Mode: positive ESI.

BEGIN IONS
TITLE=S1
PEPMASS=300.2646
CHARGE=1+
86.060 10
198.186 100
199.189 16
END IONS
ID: C16H34N3O2+; most likely C16H33N3O2 as [M+H]+. No structure assigned. Retention time: 762 s.
Annotated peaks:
198.186 C12H24NO+
86.060 C4H8NO+

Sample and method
Acquired on: maXis
Preparation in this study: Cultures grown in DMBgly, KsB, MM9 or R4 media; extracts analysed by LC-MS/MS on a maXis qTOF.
Medium: R4
Run type: medium control
Project: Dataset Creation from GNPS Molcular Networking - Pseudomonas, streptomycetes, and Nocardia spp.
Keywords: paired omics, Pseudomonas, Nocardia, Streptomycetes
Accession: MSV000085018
